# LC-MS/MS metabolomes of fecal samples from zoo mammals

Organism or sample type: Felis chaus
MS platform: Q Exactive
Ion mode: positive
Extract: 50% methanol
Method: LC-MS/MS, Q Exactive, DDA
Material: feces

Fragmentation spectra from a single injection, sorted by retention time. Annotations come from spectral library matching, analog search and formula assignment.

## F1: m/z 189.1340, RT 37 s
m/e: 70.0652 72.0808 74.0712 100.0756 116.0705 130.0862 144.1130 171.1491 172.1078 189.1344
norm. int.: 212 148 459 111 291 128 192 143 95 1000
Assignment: Peaks explained: 116.0705 C5H10NO2+, 70.0652 C4H8N+. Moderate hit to Targinine, CNC(=N)NCCCC(N)C(=O)O; C7H16N4O2 as [M+H]+. The formula is firmer than the structure.

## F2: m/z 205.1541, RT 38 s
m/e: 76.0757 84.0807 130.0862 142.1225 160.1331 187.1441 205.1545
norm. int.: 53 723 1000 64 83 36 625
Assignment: Ion C9H21N2O3+, likely [M+H]+ of C9H20N2O3; structure open. Confidence 0.99.
Ranked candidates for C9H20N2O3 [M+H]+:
- 0.30 2-amino-6-(1-hydroxypropan-2-ylamino)hexanoic acid, CC(CO)NCCCCC(N)C(=O)O
- 0.09 CC(O)CNCCCCC(N)C(=O)O (in silico)
- 0.05 2-amino-6-(3-hydroxypropylamino)hexanoic acid, NC(CCCCNCCCO)C(=O)O
- 0.56 something else

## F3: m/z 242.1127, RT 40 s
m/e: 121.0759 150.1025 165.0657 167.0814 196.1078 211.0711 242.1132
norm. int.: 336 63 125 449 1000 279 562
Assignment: Fragments: 211.0711 C9H11N2O4+, 196.1078 C9H14N3O2+, 167.0814 C8H11N2O2+, 165.0657 C8H9N2O2+, 150.1025 C8H12N3+, 121.0759 C7H9N2+. Ion C10H16N3O4+, likely [M+H]+ of C10H15N3O4; structure open. Class: Carboxylic acids and derivatives. Confidence 0.99.

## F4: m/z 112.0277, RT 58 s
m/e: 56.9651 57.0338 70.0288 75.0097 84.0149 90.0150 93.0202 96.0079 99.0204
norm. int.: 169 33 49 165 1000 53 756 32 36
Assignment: No confident match or formula.

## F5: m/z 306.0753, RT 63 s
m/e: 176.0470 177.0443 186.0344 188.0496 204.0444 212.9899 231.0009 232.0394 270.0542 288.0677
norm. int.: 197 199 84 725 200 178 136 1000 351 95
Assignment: Ion C18H12NO4+; neutral C18H11NO4, RDBE 14; structure open.

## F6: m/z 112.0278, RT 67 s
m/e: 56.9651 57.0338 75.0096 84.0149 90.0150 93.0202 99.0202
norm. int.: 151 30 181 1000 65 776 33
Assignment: Unknown.

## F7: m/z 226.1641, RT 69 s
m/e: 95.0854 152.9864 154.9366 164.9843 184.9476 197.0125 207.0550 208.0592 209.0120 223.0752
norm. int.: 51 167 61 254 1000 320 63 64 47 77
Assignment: No annotation.

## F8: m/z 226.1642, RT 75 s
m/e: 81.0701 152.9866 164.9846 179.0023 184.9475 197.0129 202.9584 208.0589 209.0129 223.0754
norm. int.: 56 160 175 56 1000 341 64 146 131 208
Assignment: No annotation.

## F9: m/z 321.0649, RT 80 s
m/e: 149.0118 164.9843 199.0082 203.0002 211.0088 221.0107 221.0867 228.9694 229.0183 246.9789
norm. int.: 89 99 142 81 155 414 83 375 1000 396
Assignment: Unassigned.

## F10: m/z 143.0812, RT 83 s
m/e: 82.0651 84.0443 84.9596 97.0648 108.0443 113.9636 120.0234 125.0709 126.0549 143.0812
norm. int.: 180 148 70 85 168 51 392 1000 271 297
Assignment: Composition C6H11N2O2+; not identified further. Confidence 1.00.

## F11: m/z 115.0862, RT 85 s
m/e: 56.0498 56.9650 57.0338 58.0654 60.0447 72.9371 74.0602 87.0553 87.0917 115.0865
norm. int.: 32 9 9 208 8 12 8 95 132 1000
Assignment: Ion C5H11N2O+, likely [M+H]+ of C5H10N2O; structure open. Confidence 0.99.
Ranked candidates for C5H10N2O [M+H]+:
- 0.39 1,3-Dimethyl-2-imidazolidinone, CN1CCN(C)C1=O
- 0.04 1-methylpiperazin-2-one, CN1CCNCC1=O
- 0.57 something else

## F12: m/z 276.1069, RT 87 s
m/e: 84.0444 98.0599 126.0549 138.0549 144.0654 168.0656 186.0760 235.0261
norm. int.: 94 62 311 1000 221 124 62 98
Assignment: Fragment formulas: 168.0656 C8H10NO3+, 144.0654 C6H10NO3+, 138.0549 C7H8NO2+, 126.0549 C6H8NO2+. Composition C11H18NO7+; not identified further. Confidence 1.00.

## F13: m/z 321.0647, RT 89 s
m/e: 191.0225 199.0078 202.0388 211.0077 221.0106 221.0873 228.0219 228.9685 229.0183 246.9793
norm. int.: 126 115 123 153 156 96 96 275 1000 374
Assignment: Not annotated.

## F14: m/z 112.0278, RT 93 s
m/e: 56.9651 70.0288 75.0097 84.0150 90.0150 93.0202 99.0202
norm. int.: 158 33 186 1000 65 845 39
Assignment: Not annotated.

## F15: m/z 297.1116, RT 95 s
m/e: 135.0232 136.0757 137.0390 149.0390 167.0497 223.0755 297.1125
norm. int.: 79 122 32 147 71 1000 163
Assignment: No annotation.

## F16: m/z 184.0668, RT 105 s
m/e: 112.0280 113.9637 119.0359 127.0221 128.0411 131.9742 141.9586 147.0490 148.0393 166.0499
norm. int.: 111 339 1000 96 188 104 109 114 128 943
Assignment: No confident match or formula.

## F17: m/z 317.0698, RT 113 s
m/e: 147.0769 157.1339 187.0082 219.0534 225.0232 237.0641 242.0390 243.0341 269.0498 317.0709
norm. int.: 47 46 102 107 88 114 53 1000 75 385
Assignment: Not annotated.

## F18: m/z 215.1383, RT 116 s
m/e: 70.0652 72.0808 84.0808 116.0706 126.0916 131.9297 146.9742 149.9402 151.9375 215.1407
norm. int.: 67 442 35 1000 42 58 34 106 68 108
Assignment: Main product ions: 116.0706 C5H10NO2+, 72.0808 C4H10N+, 70.0652 C4H8N+. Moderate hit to Valylproline, CC(C)C(N)C(=O)N1CCCC1C(=O)O; C10H18N2O3 as [M+H]+. The formula is firmer than the structure.

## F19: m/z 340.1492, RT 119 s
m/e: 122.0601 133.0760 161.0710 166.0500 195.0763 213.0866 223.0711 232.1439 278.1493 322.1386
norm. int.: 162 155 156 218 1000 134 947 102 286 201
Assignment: Fragment formulas: 322.1386 C15H20N3O5+, 278.1493 C14H20N3O3+, 223.0711 C10H11N2O4+, 195.0763 C9H11N2O3+, 166.0500 C8H8NO3+, 122.0601 C7H8NO+. Ion C15H22N3O6+, likely [M+H]+ of C15H21N3O6; structure open. Confidence 0.73.

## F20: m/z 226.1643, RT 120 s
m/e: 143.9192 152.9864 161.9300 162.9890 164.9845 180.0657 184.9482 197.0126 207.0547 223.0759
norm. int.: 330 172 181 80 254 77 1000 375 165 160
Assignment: Unassigned.

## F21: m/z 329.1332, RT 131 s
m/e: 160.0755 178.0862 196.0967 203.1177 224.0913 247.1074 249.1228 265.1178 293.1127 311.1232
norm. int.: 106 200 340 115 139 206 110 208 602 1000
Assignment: Ion C14H21N2O7+, likely [M+H]+ of C14H20N2O7; structure open. Confidence 0.95.

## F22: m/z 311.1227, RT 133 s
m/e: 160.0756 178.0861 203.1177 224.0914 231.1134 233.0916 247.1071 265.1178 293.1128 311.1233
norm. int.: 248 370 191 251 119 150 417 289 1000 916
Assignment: Assigned ions: 293.1128 C14H17N2O5+, 265.1178 C13H17N2O4+, 247.1071 C13H15N2O3+, 224.0914 C11H14NO4+, 178.0861 C10H12NO2+, 160.0756 C10H10NO+. Composition C14H19N2O6+; not identified further. Confidence 1.00. Co-elutes with F21, which gives this ion as a fragment: possibly formed in the source.

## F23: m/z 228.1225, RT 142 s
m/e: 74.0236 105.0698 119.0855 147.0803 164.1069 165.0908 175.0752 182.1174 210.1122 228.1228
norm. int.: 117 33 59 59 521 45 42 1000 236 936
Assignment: Assigned ions: 210.1122 C11H16NO3+, 182.1174 C10H16NO2+, 164.1069 C10H14NO+, 147.0803 C10H11O+, 119.0855 C9H11+, 74.0236 C2H4NO2+. Ion C11H18NO4+, likely [M+H]+ of C11H17NO4; structure open. Confidence 0.94.

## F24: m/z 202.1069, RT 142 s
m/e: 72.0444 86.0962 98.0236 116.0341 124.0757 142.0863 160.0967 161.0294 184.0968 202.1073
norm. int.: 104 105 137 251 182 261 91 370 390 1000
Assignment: Assigned ions: 184.0968 C9H14NO3+, 142.0863 C7H12NO2+, 124.0757 C7H10NO+, 116.0341 C4H6NO3+, 98.0236 C4H4NO2+, 86.0962 C5H12N+. Composition C9H16NO4+; not identified further. Confidence 0.99.

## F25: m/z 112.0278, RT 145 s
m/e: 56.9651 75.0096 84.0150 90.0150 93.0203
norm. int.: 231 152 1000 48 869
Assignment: No confident match or formula.

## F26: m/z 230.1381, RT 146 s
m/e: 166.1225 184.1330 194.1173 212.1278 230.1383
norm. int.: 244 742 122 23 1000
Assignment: Ion C11H20NO4+, likely [M+H]+ of C11H19NO4; structure open. Confidence 0.98.
Ranked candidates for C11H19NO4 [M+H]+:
- 0.24 1-(5-carboxypentyl)pyrrolidine-2-carboxylic acid, O=C(O)CCCCCN1CCCC1C(=O)O
- 0.13 CC(C)CC(C(=O)O)N1CCCC1C(=O)O
- 0.05 O=C(O)CCCC(NC1CCCC1)C(=O)O
- 0.03 C=CCCCNC(CCCC(=O)O)C(=O)O (in silico)
- 0.55 something else

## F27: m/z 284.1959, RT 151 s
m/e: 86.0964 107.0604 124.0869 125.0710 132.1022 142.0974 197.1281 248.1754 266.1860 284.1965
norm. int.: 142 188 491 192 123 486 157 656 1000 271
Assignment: Ion C14H26N3O3+, likely [M+H]+ of C14H25N3O3; structure open. Confidence 0.96.
Ranked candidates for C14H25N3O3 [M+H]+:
- 0.07 CCCCCC(O)CC(=O)NC(CO)Cc1cnc[nH]1 (in silico)
- 0.03 CCC(O)CCCCC(=O)NC(CO)Cc1cnc[nH]1 (in silico)
- 0.03 O=C(CCCCCCCO)NC(CO)Cc1cnc[nH]1 (in silico)
- 0.87 something else

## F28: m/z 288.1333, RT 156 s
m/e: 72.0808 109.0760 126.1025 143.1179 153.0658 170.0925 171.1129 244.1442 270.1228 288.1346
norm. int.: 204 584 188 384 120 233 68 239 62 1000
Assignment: Composition C15H18N3O3+; not identified further. Class: Carboxylic acids and derivatives. Confidence 1.00.

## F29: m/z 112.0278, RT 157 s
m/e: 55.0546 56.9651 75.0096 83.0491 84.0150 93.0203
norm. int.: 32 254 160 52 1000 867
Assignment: Not annotated.

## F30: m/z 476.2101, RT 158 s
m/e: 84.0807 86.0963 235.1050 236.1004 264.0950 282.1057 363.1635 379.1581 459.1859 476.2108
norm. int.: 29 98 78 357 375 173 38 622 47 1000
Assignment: Fragment formulas: 379.1581 C15H24N4NaO6+, 282.1057 C10H17N3NaO5+, 264.0950 C10H15N3NaO4+, 236.1004 C9H15N3NaO3+. Ion C20H31N5NaO7+, likely [M+Na]+ of C20H31N5O7; structure open. Confidence 0.99.
Ranked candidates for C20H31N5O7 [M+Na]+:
- 0.11 NC(=O)CCC(NC(=O)C1CC(O)CN1)C(=O)N1CCCC1C(=O)N1CCCC1C(=O)O (in silico)
- 0.06 CC(=O)NC(C)C(=O)NC(CCC(N)=O)C(=O)N1CCCC1C(=O)N1CCCC1C(=O)O (in silico)
- 0.83 something else

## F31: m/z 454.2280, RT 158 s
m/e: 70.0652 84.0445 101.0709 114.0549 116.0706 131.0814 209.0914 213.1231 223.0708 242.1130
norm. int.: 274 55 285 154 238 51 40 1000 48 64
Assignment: Composition C20H32N5O7+; not identified further. Confidence 0.98.

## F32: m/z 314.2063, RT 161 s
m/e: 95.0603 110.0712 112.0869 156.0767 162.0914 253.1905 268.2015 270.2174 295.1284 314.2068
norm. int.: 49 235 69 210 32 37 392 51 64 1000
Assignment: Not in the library, but it fragments like a known compound (CCCCCCCC(C)NC(Cc1cnc[nH]1)C(=O)O) offset by +31.9898 = +O2. Formula C15H27N3O4, [M+H]+. Probably two more oxygens; the site is not known. The scaffold is a hypothesis.

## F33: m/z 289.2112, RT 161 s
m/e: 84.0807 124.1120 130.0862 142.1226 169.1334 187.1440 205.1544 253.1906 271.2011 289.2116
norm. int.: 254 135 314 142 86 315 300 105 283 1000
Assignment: Fragments: 187.1440 C9H19N2O2+, 130.0862 C6H12NO2+. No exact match. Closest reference: a known compound, CC(=O)NC(CCCCNC(C)CO)C(=O)O ([M+H]+ 247.1652), shifted by +42.0470 (+C3H6). That gives C14H28N2O4 ([M+H]+). The scaffold is a hypothesis.

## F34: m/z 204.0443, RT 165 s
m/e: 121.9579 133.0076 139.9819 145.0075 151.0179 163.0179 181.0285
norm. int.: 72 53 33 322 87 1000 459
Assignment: No confident match or formula.

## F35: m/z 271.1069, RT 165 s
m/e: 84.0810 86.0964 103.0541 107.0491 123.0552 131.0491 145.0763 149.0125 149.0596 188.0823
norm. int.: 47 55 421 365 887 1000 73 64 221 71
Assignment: Not annotated.

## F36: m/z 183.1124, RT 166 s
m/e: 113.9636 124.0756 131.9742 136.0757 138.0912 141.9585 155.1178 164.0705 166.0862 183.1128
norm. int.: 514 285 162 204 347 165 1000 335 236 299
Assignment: Composition C9H15N2O2+; not identified further. May be an in-source fragment. Confidence 0.91.

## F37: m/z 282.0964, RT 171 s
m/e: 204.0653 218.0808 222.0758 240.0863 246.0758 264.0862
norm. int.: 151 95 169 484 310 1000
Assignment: Ion C13H16NO6+, likely [M+H]+ of C13H15NO6; structure open. Confidence 0.87.

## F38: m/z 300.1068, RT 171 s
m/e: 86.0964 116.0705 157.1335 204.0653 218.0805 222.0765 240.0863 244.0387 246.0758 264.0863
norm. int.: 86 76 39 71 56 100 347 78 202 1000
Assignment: Composition C13H18NO7+; not identified further. Confidence 0.96.
